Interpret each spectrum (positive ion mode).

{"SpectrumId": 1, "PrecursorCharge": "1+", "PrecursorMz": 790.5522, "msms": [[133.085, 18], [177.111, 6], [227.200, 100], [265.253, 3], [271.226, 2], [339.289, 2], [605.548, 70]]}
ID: [M+H]+ of PS 36:1, C42H80NO10P (rule-based lipid annotation). Only the total of carbons and double bonds is known. Retention time: 802 s.
Peaks:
m/z 227.200 C14H27O2+
m/z 605.548 C39H73O4+

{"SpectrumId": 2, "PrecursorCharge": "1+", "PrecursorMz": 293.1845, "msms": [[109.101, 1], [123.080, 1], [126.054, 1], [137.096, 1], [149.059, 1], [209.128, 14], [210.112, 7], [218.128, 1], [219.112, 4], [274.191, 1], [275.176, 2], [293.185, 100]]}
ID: C16H25N2O3+; most likely C16H24N2O3 as [M+H]+. No structure assigned. Estimated probability 0.89. Retention time: 423 s.
Peaks:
m/z 123.080 C8H11O+
m/z 126.054 C6H8NO2+
m/z 137.096 C9H13O+
m/z 149.059 C9H9O2+
m/z 209.128 C11H17N2O2+
m/z 210.112 C11H16NO3+
m/z 219.112 C12H15N2O2+
m/z 293.185 precursor

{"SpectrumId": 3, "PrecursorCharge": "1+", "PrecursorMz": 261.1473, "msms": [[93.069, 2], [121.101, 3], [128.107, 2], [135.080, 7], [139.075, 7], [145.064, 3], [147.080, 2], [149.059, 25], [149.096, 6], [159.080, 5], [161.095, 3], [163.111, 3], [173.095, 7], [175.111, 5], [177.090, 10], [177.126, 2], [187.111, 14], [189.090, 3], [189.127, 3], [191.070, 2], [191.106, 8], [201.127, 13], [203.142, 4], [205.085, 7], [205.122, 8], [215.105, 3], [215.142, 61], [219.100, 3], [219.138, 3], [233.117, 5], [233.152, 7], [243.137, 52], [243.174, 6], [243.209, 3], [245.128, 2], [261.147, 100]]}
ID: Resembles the [M+H-H2O]+ spectrum of parthenolide (C=C1C(=O)OC2C1CCC(C)=CCCC1(C)OC21, m/z 231.1380); the precursor differs by +CH2O. (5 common, 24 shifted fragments) That gives C16H21O3+. Treat the relationship as a lead only. Retention time: 552 s.
Peaks:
m/z 93.069 C7H9+
m/z 121.101 C9H13+
m/z 135.080 C9H11O+
m/z 147.080 C10H11O+
m/z 149.059 C9H9O2+
m/z 149.096 C10H13O+
m/z 159.080 C11H11O+
m/z 161.095 C11H13O+
m/z 163.111 C11H15O+
m/z 173.095 C12H13O+
m/z 175.111 C12H15O+
m/z 177.090 C11H13O2+
m/z 187.111 C13H15O+
m/z 189.090 C12H13O2+
m/z 189.127 C13H17O+
m/z 191.070 C11H11O3+
m/z 191.106 C12H15O2+
m/z 201.127 C14H17O+
m/z 203.142 C14H19O+
m/z 205.085 C12H13O3+
m/z 205.122 C13H17O2+
m/z 215.142 C15H19O+
m/z 219.100 C13H15O3+
m/z 219.138 C14H19O2+
m/z 233.117 C14H17O3+
m/z 233.152 C15H21O2+
m/z 243.137 C16H19O2+
m/z 261.147 precursor

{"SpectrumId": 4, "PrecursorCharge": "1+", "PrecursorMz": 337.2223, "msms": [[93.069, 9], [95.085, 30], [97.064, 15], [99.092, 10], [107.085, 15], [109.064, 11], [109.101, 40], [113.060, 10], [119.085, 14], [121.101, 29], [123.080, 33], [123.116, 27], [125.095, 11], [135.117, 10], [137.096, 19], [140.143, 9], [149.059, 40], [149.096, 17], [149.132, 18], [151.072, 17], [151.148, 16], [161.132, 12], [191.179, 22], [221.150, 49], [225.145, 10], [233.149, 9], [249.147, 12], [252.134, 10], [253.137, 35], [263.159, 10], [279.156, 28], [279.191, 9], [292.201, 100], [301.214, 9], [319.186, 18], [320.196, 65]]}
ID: Best formula C17H28N4O3 as [M+H]+; not identified further. Retention time: 382 s.
Peaks:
m/z 93.069 C7H9+
m/z 95.085 C7H11+
m/z 97.064 C6H9O+
m/z 99.092 C5H11N2+
m/z 107.085 C8H11+
m/z 109.064 C7H9O+
m/z 109.101 C8H13+
m/z 113.060 C6H9O2+
m/z 119.085 C9H11+
m/z 121.101 C9H13+
m/z 123.080 C8H11O+
m/z 123.116 C9H15+
m/z 125.095 C8H13O+
m/z 135.117 C10H15+
m/z 137.096 C9H13O+
m/z 140.143 C9H18N+
m/z 149.059 C9H9O2+
m/z 149.096 C10H13O+
m/z 149.132 C11H17+
m/z 151.148 C11H19+
m/z 161.132 C12H17+
m/z 191.179 C14H23+
m/z 221.150 C12H19N3O+•
m/z 249.147 C15H21O3+
m/z 252.134 C12H18N3O3+
m/z 279.156 C14H21N3O3+•
m/z 292.201 C16H26N3O2+
m/z 320.196 C17H26N3O3+

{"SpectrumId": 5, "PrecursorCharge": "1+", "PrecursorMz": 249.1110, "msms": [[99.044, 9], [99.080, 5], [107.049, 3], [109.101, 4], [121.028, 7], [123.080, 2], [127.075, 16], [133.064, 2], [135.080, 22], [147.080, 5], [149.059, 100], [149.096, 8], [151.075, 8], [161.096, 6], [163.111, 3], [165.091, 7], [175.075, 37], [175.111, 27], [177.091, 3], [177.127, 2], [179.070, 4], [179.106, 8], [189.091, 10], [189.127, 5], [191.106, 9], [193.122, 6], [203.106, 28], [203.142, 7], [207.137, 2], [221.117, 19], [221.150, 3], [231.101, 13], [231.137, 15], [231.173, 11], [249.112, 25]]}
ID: Ion formula C14H17O4+; adduct and structure open. Estimated probability 1.00. Retention time: 414 s.
Peaks:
m/z 99.044 C5H7O2+
m/z 99.080 C6H11O+
m/z 121.028 C7H5O2+
m/z 127.075 C7H11O2+
m/z 135.080 C9H11O+
m/z 147.080 C10H11O+
m/z 149.059 C9H9O2+
m/z 149.096 C10H13O+
m/z 151.075 C9H11O2+
m/z 161.096 C11H13O+
m/z 165.091 C10H13O2+
m/z 175.075 C11H11O2+
m/z 175.111 C12H15O+
m/z 179.070 C10H11O3+
m/z 179.106 C11H15O2+
m/z 189.091 C12H13O2+
m/z 191.106 C12H15O2+
m/z 193.122 C12H17O2+
m/z 203.106 C13H15O2+
m/z 221.117 C13H17O3+
m/z 231.101 C14H15O3+
m/z 249.112 precursor

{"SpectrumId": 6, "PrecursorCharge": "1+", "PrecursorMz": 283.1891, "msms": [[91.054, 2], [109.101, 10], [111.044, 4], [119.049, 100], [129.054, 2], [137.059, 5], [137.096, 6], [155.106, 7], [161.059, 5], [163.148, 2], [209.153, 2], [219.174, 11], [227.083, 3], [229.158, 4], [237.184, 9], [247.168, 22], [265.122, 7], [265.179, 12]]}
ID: C16H27O4+; most likely C16H26O4 as [M+H]+. No structure assigned. Estimated probability 0.77. Retention time: 420 s.
Peaks:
m/z 109.101 C8H13+
m/z 119.049 C8H7O+
m/z 137.059 C8H9O2+
m/z 137.096 C9H13O+
m/z 155.106 C9H15O2+
m/z 219.174 C15H23O+
m/z 229.158 C16H21O+
m/z 237.184 C15H25O2+
m/z 247.168 C16H23O2+
m/z 265.179 C16H25O3+

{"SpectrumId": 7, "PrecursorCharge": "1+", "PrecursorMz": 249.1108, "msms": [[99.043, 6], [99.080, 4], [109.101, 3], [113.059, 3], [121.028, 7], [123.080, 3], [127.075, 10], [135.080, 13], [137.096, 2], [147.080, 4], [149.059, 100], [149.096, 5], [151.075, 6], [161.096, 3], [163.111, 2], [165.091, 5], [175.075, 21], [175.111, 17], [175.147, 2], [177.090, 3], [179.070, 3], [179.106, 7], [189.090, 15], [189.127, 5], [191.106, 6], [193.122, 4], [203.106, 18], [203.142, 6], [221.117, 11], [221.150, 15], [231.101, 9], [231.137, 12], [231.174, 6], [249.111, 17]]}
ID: Ion formula C14H17O4+; adduct and structure open. Estimated probability 1.00. Retention time: 352 s.
Peaks:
m/z 99.043 C5H7O2+
m/z 121.028 C7H5O2+
m/z 127.075 C7H11O2+
m/z 135.080 C9H11O+
m/z 149.059 C9H9O2+
m/z 149.096 C10H13O+
m/z 151.075 C9H11O2+
m/z 165.091 C10H13O2+
m/z 175.075 C11H11O2+
m/z 175.111 C12H15O+
m/z 179.106 C11H15O2+
m/z 189.090 C12H13O2+
m/z 191.106 C12H15O2+
m/z 203.106 C13H15O2+
m/z 221.117 C13H17O3+
m/z 231.101 C14H15O3+
m/z 249.111 precursor

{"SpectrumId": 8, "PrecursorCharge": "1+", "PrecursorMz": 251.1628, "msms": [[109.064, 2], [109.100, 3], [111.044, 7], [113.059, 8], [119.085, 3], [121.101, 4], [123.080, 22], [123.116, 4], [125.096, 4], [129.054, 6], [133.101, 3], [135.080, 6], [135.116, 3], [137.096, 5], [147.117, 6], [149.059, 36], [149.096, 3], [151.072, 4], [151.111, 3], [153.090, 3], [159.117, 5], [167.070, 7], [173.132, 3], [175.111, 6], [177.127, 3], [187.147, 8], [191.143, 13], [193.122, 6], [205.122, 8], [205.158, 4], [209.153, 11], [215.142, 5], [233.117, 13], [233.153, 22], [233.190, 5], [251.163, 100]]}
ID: Ion formula C15H23O3+; adduct and structure open. Estimated probability 1.00. Retention time: 362 s.
Peaks:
m/z 109.064 C7H9O+
m/z 109.100 C8H13+
m/z 111.044 C6H7O2+
m/z 113.059 C6H9O2+
m/z 119.085 C9H11+
m/z 121.101 C9H13+
m/z 123.080 C8H11O+
m/z 123.116 C9H15+
m/z 125.096 C8H13O+
m/z 129.054 C6H9O3+
m/z 133.101 C10H13+
m/z 135.080 C9H11O+
m/z 135.116 C10H15+
m/z 137.096 C9H13O+
m/z 147.117 C11H15+
m/z 149.059 C9H9O2+
m/z 149.096 C10H13O+
m/z 151.111 C10H15O+
m/z 153.090 C9H13O2+
m/z 159.117 C12H15+
m/z 167.070 C9H11O3+
m/z 173.132 C13H17+
m/z 175.111 C12H15O+
m/z 177.127 C12H17O+
m/z 187.147 C14H19+
m/z 191.143 C13H19O+
m/z 193.122 C12H17O2+
m/z 205.122 C13H17O2+
m/z 205.158 C14H21O+
m/z 209.153 C13H21O2+
m/z 215.142 C15H19O+
m/z 233.153 C15H21O2+
m/z 251.163 precursor

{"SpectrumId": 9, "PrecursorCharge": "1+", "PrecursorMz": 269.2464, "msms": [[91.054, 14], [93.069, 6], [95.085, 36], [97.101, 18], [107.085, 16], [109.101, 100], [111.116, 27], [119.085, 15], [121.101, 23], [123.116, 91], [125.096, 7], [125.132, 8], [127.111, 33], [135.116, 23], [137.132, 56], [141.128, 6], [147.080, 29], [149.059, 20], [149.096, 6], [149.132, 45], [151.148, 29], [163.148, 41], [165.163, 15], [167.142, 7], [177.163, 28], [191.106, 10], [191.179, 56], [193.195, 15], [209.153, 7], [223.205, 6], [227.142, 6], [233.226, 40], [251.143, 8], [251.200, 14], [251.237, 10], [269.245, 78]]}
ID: Ion formula C17H33O2+; adduct and structure open. Estimated probability 1.00. Retention time: 773 s.
Peaks:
m/z 91.054 C7H7+
m/z 93.069 C7H9+
m/z 95.085 C7H11+
m/z 97.101 C7H13+
m/z 107.085 C8H11+
m/z 109.101 C8H13+
m/z 111.116 C8H15+
m/z 119.085 C9H11+
m/z 121.101 C9H13+
m/z 123.116 C9H15+
m/z 125.096 C8H13O+
m/z 125.132 C9H17+
m/z 127.111 C8H15O+
m/z 135.116 C10H15+
m/z 137.132 C10H17+
m/z 141.128 C9H17O+
m/z 151.148 C11H19+
m/z 165.163 C12H21+
m/z 167.142 C11H19O+
m/z 191.179 C14H23+
m/z 193.195 C14H25+
m/z 223.205 C15H27O+
m/z 233.226 C17H29+
m/z 251.237 C17H31O+
m/z 269.245 precursor

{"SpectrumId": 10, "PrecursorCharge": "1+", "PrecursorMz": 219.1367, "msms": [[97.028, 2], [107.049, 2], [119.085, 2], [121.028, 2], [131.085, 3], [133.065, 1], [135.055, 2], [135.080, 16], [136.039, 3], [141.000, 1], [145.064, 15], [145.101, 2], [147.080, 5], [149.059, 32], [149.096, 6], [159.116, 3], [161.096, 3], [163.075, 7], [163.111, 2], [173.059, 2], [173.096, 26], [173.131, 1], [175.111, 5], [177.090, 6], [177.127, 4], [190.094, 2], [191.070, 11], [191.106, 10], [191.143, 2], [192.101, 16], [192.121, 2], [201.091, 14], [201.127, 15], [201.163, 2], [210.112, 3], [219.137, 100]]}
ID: Ion formula C14H19O2+; adduct and structure open. Estimated probability 0.99. Retention time: 226 s.
Peaks:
m/z 97.028 C5H5O2+
m/z 107.049 C7H7O+
m/z 119.085 C9H11+
m/z 121.028 C7H5O2+
m/z 131.085 C10H11+
m/z 133.065 C9H9O+
m/z 135.080 C9H11O+
m/z 145.064 C10H9O+
m/z 145.101 C11H13+
m/z 147.080 C10H11O+
m/z 149.059 C9H9O2+
m/z 149.096 C10H13O+
m/z 159.116 C12H15+
m/z 161.096 C11H13O+
m/z 163.075 C10H11O2+
m/z 163.111 C11H15O+
m/z 173.096 C12H13O+
m/z 173.131 C13H17+
m/z 175.111 C12H15O+
m/z 177.090 C11H13O2+
m/z 177.127 C12H17O+
m/z 191.106 C12H15O2+
m/z 191.143 C13H19O+
m/z 201.127 C14H17O+
m/z 219.137 precursor

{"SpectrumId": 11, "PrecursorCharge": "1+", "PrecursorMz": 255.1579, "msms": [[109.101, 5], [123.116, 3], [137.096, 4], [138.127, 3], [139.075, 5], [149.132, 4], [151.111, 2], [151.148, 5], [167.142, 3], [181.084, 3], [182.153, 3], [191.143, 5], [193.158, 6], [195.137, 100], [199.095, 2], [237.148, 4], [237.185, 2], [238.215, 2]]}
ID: Ion formula C14H23O4+; adduct and structure open. Estimated probability 0.99. Retention time: 299 s.
Peaks:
m/z 109.101 C8H13+
m/z 139.075 C8H11O2+
m/z 151.148 C11H19+
m/z 191.143 C13H19O+
m/z 193.158 C13H21O+
m/z 195.137 C12H19O2+

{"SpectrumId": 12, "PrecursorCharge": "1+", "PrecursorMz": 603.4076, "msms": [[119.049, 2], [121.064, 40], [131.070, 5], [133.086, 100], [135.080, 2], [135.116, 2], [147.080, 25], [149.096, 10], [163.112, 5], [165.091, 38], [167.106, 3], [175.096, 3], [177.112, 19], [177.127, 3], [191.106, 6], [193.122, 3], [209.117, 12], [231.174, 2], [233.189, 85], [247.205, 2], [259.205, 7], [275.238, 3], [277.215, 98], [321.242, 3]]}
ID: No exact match. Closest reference: Nonoxynol-9, CCCCCCCCCc1ccc(OCCOCCOCCOCCOCCOCCOCCOCCOCCO)cc1 ([M+H]+ 617.4259), shifted by -14.0157 (-CH2). 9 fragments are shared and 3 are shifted. That gives C32H58O10 ([M+H]+). Reads as one CH2 fewer (demethylated form or lower homolog). The link is tentative. Retention time: 806 s.
Peaks:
m/z 121.064 C8H9O+
m/z 133.086 C6H13O3+
m/z 147.080 C10H11O+
m/z 165.091 C10H13O2+
m/z 177.112 C8H17O4+
m/z 209.117 C12H17O3+
m/z 233.189 C16H25O+
m/z 247.205 C17H27O+
m/z 277.215 C18H29O2+
m/z 321.242 C20H33O3+

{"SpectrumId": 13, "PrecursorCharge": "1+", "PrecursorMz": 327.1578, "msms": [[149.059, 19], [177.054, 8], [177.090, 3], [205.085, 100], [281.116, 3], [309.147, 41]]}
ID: C20H23O4+; most likely C20H22O4 as [M+H]+. No structure assigned. Likely class: Organooxygen compounds. Estimated probability 1.00. Retention time: 569 s.
Peaks:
m/z 149.059 C9H9O2+
m/z 177.054 C10H9O3+
m/z 205.085 C12H13O3+
m/z 309.147 C20H21O3+
Possible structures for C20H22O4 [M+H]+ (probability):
CCOc1ccc(C(=O)CCC(=O)c2ccc(OCC)cc2)cc1 (in silico) (0.21)
other (0.79)

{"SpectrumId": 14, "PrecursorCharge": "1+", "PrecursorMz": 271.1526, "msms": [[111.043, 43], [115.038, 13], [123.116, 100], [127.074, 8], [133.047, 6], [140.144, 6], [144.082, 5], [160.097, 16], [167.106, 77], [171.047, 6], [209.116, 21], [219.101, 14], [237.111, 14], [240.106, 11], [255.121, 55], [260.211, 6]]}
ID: Ion formula C14H23O5+; adduct and structure open. Estimated probability 0.93. Retention time: 301 s.
Peaks:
m/z 111.043 C6H7O2+
m/z 115.038 C5H7O3+
m/z 123.116 C9H15+
m/z 127.074 C7H11O2+
m/z 167.106 C10H15O2+
m/z 209.116 C12H17O3+
m/z 219.101 C13H15O3+
m/z 237.111 C13H17O4+
m/z 255.121 C13H19O5+

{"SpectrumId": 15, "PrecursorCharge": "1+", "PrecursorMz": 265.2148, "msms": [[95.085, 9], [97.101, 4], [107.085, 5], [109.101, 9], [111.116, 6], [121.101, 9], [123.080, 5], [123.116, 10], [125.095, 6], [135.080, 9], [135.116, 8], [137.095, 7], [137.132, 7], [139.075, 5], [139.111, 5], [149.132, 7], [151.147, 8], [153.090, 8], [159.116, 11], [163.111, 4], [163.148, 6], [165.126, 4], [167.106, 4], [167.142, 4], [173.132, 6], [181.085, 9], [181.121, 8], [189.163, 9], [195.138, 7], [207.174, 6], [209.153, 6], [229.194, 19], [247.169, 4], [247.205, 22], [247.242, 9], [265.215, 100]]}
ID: Ion formula C17H29O2+; adduct and structure open. Estimated probability 0.99. Retention time: 732 s.
Peaks:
m/z 95.085 C7H11+
m/z 97.101 C7H13+
m/z 107.085 C8H11+
m/z 109.101 C8H13+
m/z 111.116 C8H15+
m/z 121.101 C9H13+
m/z 123.080 C8H11O+
m/z 123.116 C9H15+
m/z 125.095 C8H13O+
m/z 135.080 C9H11O+
m/z 135.116 C10H15+
m/z 137.095 C9H13O+
m/z 137.132 C10H17+
m/z 139.075 C8H11O2+
m/z 139.111 C9H15O+
m/z 149.132 C11H17+
m/z 151.147 C11H19+
m/z 153.090 C9H13O2+
m/z 163.111 C11H15O+
m/z 163.148 C12H19+
m/z 165.126 C11H17O+
m/z 167.106 C10H15O2+
m/z 167.142 C11H19O+
m/z 181.121 C11H17O2+
m/z 189.163 C14H21+
m/z 195.138 C12H19O2+
m/z 207.174 C14H23O+
m/z 209.153 C13H21O2+
m/z 229.194 C17H25+
m/z 247.205 C17H27O+
m/z 265.215 precursor

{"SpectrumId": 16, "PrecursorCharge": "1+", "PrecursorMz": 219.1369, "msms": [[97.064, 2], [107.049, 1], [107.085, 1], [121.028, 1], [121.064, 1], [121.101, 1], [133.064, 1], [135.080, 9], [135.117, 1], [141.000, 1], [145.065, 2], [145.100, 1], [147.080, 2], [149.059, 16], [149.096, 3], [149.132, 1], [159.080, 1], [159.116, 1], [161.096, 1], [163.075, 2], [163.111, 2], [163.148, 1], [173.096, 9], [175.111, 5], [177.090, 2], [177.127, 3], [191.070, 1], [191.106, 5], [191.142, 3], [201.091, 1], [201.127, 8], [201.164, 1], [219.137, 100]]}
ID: Ion formula C14H19O2+; adduct and structure open. Estimated probability 1.00. Retention time: 608 s.
Peaks:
m/z 97.064 C6H9O+
m/z 107.049 C7H7O+
m/z 107.085 C8H11+
m/z 121.028 C7H5O2+
m/z 121.101 C9H13+
m/z 133.064 C9H9O+
m/z 135.080 C9H11O+
m/z 135.117 C10H15+
m/z 145.065 C10H9O+
m/z 147.080 C10H11O+
m/z 149.059 C9H9O2+
m/z 149.096 C10H13O+
m/z 149.132 C11H17+
m/z 161.096 C11H13O+
m/z 163.075 C10H11O2+
m/z 163.111 C11H15O+
m/z 163.148 C12H19+
m/z 173.096 C12H13O+
m/z 175.111 C12H15O+
m/z 177.090 C11H13O2+
m/z 177.127 C12H17O+
m/z 191.106 C12H15O2+
m/z 191.142 C13H19O+
m/z 201.127 C14H17O+
m/z 219.137 precursor

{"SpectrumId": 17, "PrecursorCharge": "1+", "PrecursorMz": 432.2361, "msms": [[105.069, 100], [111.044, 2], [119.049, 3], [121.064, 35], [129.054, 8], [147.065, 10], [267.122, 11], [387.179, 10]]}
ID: Best ion formula, uncertain: C24H34NO6+. Estimated probability 0.85. Retention time: 448 s.
Peaks:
m/z 105.069 C8H9+
m/z 121.064 C8H9O+
m/z 129.054 C6H9O3+
m/z 147.065 C6H11O4+
m/z 267.122 C14H19O5+
m/z 387.179 C22H27O6+

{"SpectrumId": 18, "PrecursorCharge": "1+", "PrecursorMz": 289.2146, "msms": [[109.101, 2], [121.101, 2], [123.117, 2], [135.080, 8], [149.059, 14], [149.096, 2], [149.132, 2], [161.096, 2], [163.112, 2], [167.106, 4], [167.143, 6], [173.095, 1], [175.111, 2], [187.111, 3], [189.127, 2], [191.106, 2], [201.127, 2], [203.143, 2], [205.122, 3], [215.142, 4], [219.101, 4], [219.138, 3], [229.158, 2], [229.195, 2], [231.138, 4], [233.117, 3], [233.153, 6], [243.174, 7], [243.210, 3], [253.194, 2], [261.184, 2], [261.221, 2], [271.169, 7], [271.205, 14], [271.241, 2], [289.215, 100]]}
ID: Ion formula C19H29O2+; adduct and structure open. Estimated probability 0.99. Retention time: 688 s.
Peaks:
m/z 109.101 C8H13+
m/z 121.101 C9H13+
m/z 123.117 C9H15+
m/z 135.080 C9H11O+
m/z 149.059 C9H9O2+
m/z 149.096 C10H13O+
m/z 149.132 C11H17+
m/z 161.096 C11H13O+
m/z 163.112 C11H15O+
m/z 167.106 C10H15O2+
m/z 167.143 C11H19O+
m/z 173.095 C12H13O+
m/z 175.111 C12H15O+
m/z 187.111 C13H15O+
m/z 189.127 C13H17O+
m/z 191.106 C12H15O2+
m/z 201.127 C14H17O+
m/z 203.143 C14H19O+
m/z 205.122 C13H17O2+
m/z 215.142 C15H19O+
m/z 219.138 C14H19O2+
m/z 229.158 C16H21O+
m/z 229.195 C17H25+
m/z 231.138 C15H19O2+
m/z 233.153 C15H21O2+
m/z 243.174 C17H23O+
m/z 243.210 C18H27+
m/z 253.194 C19H25+
m/z 261.184 C17H25O2+
m/z 261.221 C18H29O+
m/z 271.205 C19H27O+
m/z 289.215 precursor

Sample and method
Organism: Homo sapiens
Acquired on: LTQ Orbitrap Velos
Material: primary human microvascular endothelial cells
Extract: MPLEx chloroform phase (lipids)
Treatment: mock infection
Time: 0 h
Method: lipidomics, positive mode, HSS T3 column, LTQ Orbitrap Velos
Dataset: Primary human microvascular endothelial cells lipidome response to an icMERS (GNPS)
